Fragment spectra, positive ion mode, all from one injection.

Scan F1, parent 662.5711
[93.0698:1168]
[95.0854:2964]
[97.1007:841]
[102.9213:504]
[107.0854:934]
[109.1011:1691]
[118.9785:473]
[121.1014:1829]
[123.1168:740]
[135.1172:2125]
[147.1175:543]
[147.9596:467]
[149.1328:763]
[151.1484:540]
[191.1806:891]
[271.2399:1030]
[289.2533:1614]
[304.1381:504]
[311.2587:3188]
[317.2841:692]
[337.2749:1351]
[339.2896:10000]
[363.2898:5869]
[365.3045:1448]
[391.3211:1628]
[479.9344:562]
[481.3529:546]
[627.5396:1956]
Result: diacylglycerol; DG 18:1_20:3; C41H72O5; [M+NH4]+. Elutes at 23.0 min.
Annotated peaks: 93.0698 C7H9+; 95.0854 C7H11+; 97.1007 C7H13+; 107.0854 C8H11+; 109.1011 C8H13+; 121.1014 C9H13+; 123.1168 C9H15+; 135.1172 C10H15+; 147.1175 C11H15+; 149.1328 C11H17+; 151.1484 C11H19+; 289.2533 C20H33O+; 311.2587 C19H35O3+; 317.2841 C22H37O+; 337.2749 C21H37O3+; 339.2896 C21H39O3+; 363.2898 C23H39O3+; 365.3045 C23H41O3+; 391.3211 C25H43O3+

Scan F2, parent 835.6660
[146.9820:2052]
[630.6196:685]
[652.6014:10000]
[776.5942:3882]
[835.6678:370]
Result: Lipid SM 42:2;O2 (C47H93N2O6P, [M+Na]+); chains and positions are not fixed. Elutes at 23.0 min.
Annotated peaks: 146.9820 C2H5NaO4P+; 630.6196 C42H80NO2+; 776.5942 C44H84NNaO6P+ (C3H9N lost); 835.6678 precursor

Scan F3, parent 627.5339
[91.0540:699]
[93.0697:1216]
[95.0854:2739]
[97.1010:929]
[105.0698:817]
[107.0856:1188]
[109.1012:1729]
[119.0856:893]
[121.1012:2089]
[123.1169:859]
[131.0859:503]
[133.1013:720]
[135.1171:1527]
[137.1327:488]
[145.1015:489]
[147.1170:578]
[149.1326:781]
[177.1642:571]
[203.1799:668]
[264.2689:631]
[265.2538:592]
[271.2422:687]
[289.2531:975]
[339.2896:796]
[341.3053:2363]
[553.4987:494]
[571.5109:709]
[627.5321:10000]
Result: Ion C41H71O4+, likely [M+H-H2O]+ of C41H72O5; structure open. Elutes at 23.1 min.
Annotated peaks: 91.0540 C7H7+; 93.0697 C7H9+; 95.0854 C7H11+; 97.1010 C7H13+; 105.0698 C8H9+; 107.0856 C8H11+; 109.1012 C8H13+; 119.0856 C9H11+; 121.1012 C9H13+; 123.1169 C9H15+; 131.0859 C10H11+; 133.1013 C10H13+; 135.1171 C10H15+; 137.1327 C10H17+; 145.1015 C11H13+; 147.1170 C11H15+; 149.1326 C11H17+; 177.1642 C13H21+; 203.1799 C15H23+; 265.2538 C18H33O+; 271.2422 C20H31+; 289.2531 C20H33O+; 339.2896 C21H39O3+; 341.3053 C21H41O3+; 553.4987 C38H65O2+ (C3H6O2 lost); 571.5109 C38H67O3+ (C3H4O lost); 627.5321 precursor

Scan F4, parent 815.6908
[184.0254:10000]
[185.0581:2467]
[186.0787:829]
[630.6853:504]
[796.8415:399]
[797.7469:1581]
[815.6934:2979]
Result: Unassigned. Elutes at 23.1 min.

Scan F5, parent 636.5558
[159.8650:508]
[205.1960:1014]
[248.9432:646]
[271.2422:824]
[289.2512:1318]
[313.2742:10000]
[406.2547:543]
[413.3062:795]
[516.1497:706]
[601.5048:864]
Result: Ion C39H74NO5+, likely [M+NH4]+ of C39H70O5; structure open. Elutes at 23.2 min.
Annotated peaks: 205.1960 C15H25+; 271.2422 C20H31+; 313.2742 C19H37O3+

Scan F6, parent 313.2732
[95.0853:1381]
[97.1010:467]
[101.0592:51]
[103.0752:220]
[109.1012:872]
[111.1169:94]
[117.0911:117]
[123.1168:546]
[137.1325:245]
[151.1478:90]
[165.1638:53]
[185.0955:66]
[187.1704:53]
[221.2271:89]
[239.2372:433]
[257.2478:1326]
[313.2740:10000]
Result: Ion formula C19H37O3+; adduct and structure open. Class: Glycerolipids. Elutes at 23.2 min.
Annotated peaks: 95.0853 C7H11+; 97.1010 C7H13+; 103.0752 C5H11O2+; 109.1012 C8H13+; 111.1169 C8H15+; 117.0911 C6H13O2+; 123.1168 C9H15+; 137.1325 C10H17+; 151.1478 C11H19+; 221.2271 C16H29+ (C3H8O3 lost); 239.2372 C16H31O+ (C3H6O2 lost); 257.2478 C16H33O2+ (C3H4O lost); 313.2740 precursor

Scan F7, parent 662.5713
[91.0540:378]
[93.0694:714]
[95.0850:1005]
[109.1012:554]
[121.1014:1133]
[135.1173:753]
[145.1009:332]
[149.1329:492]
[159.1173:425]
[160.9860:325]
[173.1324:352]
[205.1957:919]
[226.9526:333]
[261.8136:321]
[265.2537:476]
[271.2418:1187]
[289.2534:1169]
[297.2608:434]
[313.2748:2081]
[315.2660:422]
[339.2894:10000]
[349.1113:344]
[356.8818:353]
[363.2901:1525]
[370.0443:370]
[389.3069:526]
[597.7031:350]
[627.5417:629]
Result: Ion C41H76NO5+, likely [M+NH4]+ of C41H72O5; structure open. Class: Glycerolipids. Elutes at 23.2 min.
Annotated peaks: 93.0694 C7H9+; 95.0850 C7H11+; 109.1012 C8H13+; 121.1014 C9H13+; 135.1173 C10H15+; 149.1329 C11H17+; 159.1173 C12H15+; 205.1957 C15H25+; 265.2537 C18H33O+; 271.2418 C20H31+; 289.2534 C20H33O+; 313.2748 C19H37O3+; 339.2894 C21H39O3+; 363.2901 C23H39O3+; 389.3069 C25H41O3+

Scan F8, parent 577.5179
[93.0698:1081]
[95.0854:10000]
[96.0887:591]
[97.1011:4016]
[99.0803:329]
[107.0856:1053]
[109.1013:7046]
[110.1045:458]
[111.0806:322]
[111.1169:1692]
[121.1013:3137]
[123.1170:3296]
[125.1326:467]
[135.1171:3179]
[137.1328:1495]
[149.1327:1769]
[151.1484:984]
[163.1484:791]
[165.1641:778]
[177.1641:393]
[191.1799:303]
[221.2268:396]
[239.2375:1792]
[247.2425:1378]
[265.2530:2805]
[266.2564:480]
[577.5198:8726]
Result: Ion formula C37H69O4+; adduct and structure open. Class: Glycerolipids. Elutes at 23.3 min.
Annotated peaks: 93.0698 C7H9+; 95.0854 C7H11+; 97.1011 C7H13+; 107.0856 C8H11+; 109.1013 C8H13+; 111.1169 C8H15+; 121.1013 C9H13+; 123.1170 C9H15+; 125.1326 C9H17+; 135.1171 C10H15+; 137.1328 C10H17+; 149.1327 C11H17+; 151.1484 C11H19+; 163.1484 C12H19+; 165.1641 C12H21+; 239.2375 C16H31O+; 247.2425 C18H31+; 265.2530 C18H33O+; 577.5198 precursor

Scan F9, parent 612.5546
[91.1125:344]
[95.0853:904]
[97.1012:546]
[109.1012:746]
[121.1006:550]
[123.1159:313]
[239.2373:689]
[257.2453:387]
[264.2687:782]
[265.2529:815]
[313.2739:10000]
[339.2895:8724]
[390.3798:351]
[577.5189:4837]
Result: Fragments are those of a diacylglycerol. Mass fits DG 16:0_18:1, C37H70O5, as [M+NH4]+. Elutes at 23.4 min.
Annotated peaks: 95.0853 C7H11+; 97.1012 C7H13+; 109.1012 C8H13+; 121.1006 C9H13+; 239.2373 C16H31O+; 264.2687 C18H34N+; 265.2529 C18H33O+; 313.2739 C19H37O3+; 339.2895 C21H39O3+; 577.5189 C37H69O4+ (H2O + NH3 lost)

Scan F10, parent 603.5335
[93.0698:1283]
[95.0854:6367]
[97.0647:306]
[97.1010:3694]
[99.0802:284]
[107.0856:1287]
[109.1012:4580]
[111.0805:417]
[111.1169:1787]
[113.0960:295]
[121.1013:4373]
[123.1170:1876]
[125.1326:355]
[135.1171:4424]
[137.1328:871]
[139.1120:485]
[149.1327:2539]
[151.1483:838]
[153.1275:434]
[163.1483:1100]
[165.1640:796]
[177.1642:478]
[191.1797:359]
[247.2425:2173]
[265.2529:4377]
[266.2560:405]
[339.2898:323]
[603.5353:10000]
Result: Ion C39H71O4+, likely [M+H-H2O]+ of C39H72O5; structure open. Class: Glycerolipids. Elutes at 23.4 min.
Annotated peaks: 93.0698 C7H9+; 95.0854 C7H11+; 97.0647 C6H9O+; 97.1010 C7H13+; 99.0802 C6H11O+; 107.0856 C8H11+; 109.1012 C8H13+; 111.0805 C7H11O+; 111.1169 C8H15+; 113.0960 C7H13O+; 121.1013 C9H13+; 123.1170 C9H15+; 125.1326 C9H17+; 135.1171 C10H15+; 137.1328 C10H17+; 139.1120 C9H15O+; 149.1327 C11H17+; 151.1483 C11H19+; 153.1275 C10H17O+; 163.1483 C12H19+; 165.1640 C12H21+; 177.1642 C13H21+; 191.1797 C14H23+; 247.2425 C18H31+; 265.2529 C18H33O+; 339.2898 C21H39O3+; 603.5353 precursor

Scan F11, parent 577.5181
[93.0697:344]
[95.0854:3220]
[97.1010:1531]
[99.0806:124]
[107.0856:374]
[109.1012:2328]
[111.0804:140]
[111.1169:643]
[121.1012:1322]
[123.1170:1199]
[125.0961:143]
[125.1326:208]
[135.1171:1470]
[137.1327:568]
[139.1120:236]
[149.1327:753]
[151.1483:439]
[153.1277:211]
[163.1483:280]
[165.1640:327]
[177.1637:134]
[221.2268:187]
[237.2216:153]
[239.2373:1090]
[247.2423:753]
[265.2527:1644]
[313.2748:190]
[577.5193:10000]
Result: Ion formula C37H69O4+; adduct and structure open. Class: Glycerolipids. Elutes at 23.5 min.
Annotated peaks: 93.0697 C7H9+; 95.0854 C7H11+; 97.1010 C7H13+; 107.0856 C8H11+; 109.1012 C8H13+; 111.0804 C7H11O+; 111.1169 C8H15+; 121.1012 C9H13+; 123.1170 C9H15+; 125.0961 C8H13O+; 125.1326 C9H17+; 135.1171 C10H15+; 137.1327 C10H17+; 139.1120 C9H15O+; 149.1327 C11H17+; 151.1483 C11H19+; 153.1277 C10H17O+; 163.1483 C12H19+; 165.1640 C12H21+; 177.1637 C13H21+; 221.2268 C16H29+; 237.2216 C16H29O+; 239.2373 C16H31O+; 247.2423 C18H31+; 265.2527 C18H33O+; 313.2748 C19H37O3+; 577.5193 precursor

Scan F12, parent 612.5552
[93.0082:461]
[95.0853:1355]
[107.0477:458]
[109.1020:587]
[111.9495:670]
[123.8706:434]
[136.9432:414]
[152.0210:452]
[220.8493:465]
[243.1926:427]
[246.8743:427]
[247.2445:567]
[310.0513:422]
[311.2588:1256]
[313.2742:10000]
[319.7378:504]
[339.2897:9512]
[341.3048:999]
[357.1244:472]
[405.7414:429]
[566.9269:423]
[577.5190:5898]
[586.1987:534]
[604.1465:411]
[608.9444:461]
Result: diacylglycerol; DG 16:0_18:1; C37H70O5; [M+NH4]+. Elutes at 23.5 min.
Annotated peaks: 95.0853 C7H11+; 109.1020 C8H13+; 311.2588 C19H35O3+; 313.2742 C19H37O3+; 339.2897 C21H39O3+; 341.3048 C21H41O3+; 577.5190 C37H69O4+ (H2O + NH3 lost)

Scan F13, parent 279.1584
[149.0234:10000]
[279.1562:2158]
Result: Ion C16H23O4+, likely [M+H]+ of C16H22O4; structure open. Class: Benzene and substituted derivatives. Elutes at 23.5 min.
Ranked candidates for C16H22O4 [M+H]+: 0.29 Diisobutyl phthalate, CC(C)COC(=O)c1ccccc1C(=O)OCC(C)C; 0.07 Octyl hydrogen phthalate, CCCCCCCCOC(=O)c1ccccc1C(=O)O; 0.06 Dibutyl phthalate, CCCCOC(=O)c1ccccc1C(=O)OCCCC; 0.58 none of these
Annotated peaks: 149.0234 C8H5O3+; 279.1562 precursor

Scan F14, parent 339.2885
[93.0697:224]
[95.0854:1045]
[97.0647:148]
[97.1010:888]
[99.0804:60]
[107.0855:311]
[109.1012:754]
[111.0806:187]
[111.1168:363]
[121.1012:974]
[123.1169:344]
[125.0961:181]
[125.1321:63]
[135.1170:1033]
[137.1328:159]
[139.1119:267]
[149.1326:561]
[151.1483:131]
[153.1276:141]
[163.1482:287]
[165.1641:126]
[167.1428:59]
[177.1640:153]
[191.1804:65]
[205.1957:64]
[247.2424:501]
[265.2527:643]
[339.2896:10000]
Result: Ion formula C21H39O3+; adduct and structure open. Elutes at 23.5 min.
Annotated peaks: 93.0697 C7H9+; 95.0854 C7H11+; 97.0647 C6H9O+; 97.1010 C7H13+; 99.0804 C6H11O+; 107.0855 C8H11+; 109.1012 C8H13+; 111.0806 C7H11O+; 111.1168 C8H15+; 121.1012 C9H13+; 123.1169 C9H15+; 125.0961 C8H13O+; 125.1321 C9H17+; 135.1170 C10H15+; 137.1328 C10H17+; 139.1119 C9H15O+; 149.1326 C11H17+; 151.1483 C11H19+; 153.1276 C10H17O+; 163.1482 C12H19+; 165.1641 C12H21+; 167.1428 C11H19O+; 177.1640 C13H21+; 191.1804 C14H23+; 205.1957 C15H25+; 247.2424 C18H31+ (C3H8O3 lost); 265.2527 C18H33O+ (C3H6O2 lost); 339.2896 precursor

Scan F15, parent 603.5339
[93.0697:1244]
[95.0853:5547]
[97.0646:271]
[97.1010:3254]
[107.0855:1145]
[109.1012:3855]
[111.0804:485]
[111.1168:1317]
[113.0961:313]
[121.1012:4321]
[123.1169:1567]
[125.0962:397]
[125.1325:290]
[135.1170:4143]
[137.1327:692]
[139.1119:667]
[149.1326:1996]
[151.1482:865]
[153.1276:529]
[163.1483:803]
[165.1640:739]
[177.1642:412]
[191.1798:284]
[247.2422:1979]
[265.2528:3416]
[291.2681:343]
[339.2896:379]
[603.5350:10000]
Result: Ion C39H71O4+, likely [M+H-H2O]+ of C39H72O5; structure open. Class: Glycerolipids. Elutes at 23.6 min.
Annotated peaks: 93.0697 C7H9+; 95.0853 C7H11+; 97.0646 C6H9O+; 97.1010 C7H13+; 107.0855 C8H11+; 109.1012 C8H13+; 111.0804 C7H11O+; 111.1168 C8H15+; 113.0961 C7H13O+; 121.1012 C9H13+; 123.1169 C9H15+; 125.0962 C8H13O+; 125.1325 C9H17+; 135.1170 C10H15+; 137.1327 C10H17+; 139.1119 C9H15O+; 149.1326 C11H17+; 151.1482 C11H19+; 153.1276 C10H17O+; 163.1483 C12H19+; 165.1640 C12H21+; 177.1642 C13H21+; 191.1798 C14H23+; 247.2422 C18H31+; 265.2528 C18H33O+; 291.2681 C20H35O+; 339.2896 C21H39O3+; 603.5350 precursor

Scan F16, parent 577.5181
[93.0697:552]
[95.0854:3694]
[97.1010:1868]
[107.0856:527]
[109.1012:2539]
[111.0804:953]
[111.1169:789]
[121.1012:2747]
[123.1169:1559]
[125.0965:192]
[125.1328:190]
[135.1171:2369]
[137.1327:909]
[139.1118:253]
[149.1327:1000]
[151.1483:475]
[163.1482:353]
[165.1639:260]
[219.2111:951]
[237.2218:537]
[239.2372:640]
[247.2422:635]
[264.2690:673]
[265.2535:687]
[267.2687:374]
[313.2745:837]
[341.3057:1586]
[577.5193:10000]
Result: Ion formula C37H69O4+; adduct and structure open. Class: Glycerolipids. Elutes at 23.6 min.
Annotated peaks: 93.0697 C7H9+; 95.0854 C7H11+; 97.1010 C7H13+; 107.0856 C8H11+; 109.1012 C8H13+; 111.0804 C7H11O+; 111.1169 C8H15+; 121.1012 C9H13+; 123.1169 C9H15+; 125.0965 C8H13O+; 125.1328 C9H17+; 135.1171 C10H15+; 137.1327 C10H17+; 139.1118 C9H15O+; 149.1327 C11H17+; 151.1483 C11H19+; 163.1482 C12H19+; 165.1639 C12H21+; 219.2111 C16H27+; 237.2218 C16H29O+; 239.2372 C16H31O+; 247.2422 C18H31+; 265.2535 C18H33O+; 267.2687 C18H35O+; 313.2745 C19H37O3+; 341.3057 C21H41O3+; 577.5193 precursor

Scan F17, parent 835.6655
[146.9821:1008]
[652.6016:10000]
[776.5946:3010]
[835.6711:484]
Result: Lipid SM 42:2;O2 (C47H93N2O6P, [M+Na]+); chains and positions are not fixed. Elutes at 23.6 min.
Annotated peaks: 146.9821 C2H5NaO4P+; 776.5946 C44H84NNaO6P+ (C3H9N lost); 835.6711 precursor

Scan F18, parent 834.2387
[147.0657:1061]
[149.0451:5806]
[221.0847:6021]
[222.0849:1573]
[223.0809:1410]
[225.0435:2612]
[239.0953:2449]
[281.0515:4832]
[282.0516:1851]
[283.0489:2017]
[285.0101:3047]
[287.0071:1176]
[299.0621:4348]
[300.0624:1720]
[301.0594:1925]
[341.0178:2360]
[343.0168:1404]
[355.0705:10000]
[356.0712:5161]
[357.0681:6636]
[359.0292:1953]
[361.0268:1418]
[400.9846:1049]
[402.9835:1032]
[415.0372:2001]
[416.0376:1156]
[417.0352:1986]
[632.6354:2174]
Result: Not annotated. Elutes at 23.7 min.

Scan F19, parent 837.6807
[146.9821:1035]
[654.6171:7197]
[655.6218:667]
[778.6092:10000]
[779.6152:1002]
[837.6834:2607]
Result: Ion C47H95N2NaO6P+, likely [M+Na]+ of C47H95N2O6P; structure open. Class: Sphingolipids. Elutes at 23.7 min.
Annotated peaks: 146.9821 C2H5NaO4P+; 778.6092 C44H86NNaO6P+ (C3H9N lost); 837.6834 precursor

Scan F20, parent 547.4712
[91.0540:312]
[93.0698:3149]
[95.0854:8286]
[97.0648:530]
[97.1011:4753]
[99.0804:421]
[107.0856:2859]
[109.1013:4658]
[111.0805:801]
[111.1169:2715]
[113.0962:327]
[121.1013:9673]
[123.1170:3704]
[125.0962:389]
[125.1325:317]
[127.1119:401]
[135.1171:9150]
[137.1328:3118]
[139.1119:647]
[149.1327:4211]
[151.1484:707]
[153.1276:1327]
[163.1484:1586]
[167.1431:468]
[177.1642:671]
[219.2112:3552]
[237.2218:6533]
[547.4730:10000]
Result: Ion C35H63O4+, likely [M+H-H2O]+ of C35H64O5; structure open. Class: Glycerolipids. Elutes at 23.9 min.
Annotated peaks: 93.0698 C7H9+; 95.0854 C7H11+; 97.0648 C6H9O+; 97.1011 C7H13+; 99.0804 C6H11O+; 107.0856 C8H11+; 109.1013 C8H13+; 111.0805 C7H11O+; 111.1169 C8H15+; 121.1013 C9H13+; 123.1170 C9H15+; 125.0962 C8H13O+; 127.1119 C8H15O+; 135.1171 C10H15+; 137.1328 C10H17+; 139.1119 C9H15O+; 149.1327 C11H17+; 151.1484 C11H19+; 153.1276 C10H17O+; 163.1484 C12H19+; 167.1431 C11H19O+; 177.1642 C13H21+; 219.2112 C16H27+; 237.2218 C16H29O+; 547.4730 precursor

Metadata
Sample origin: Homo sapiens
MS platform: LTQ Orbitrap Velos
This injection: method: lipidomics LC-MS/MS positive mode, LTQ Orbitrap Velos; material: hepatocarcinoma cell line cells; extract: chloroform/methanol lipid phase (MPLEx); treatment: Ebola virus infection; time: 48 h
Project: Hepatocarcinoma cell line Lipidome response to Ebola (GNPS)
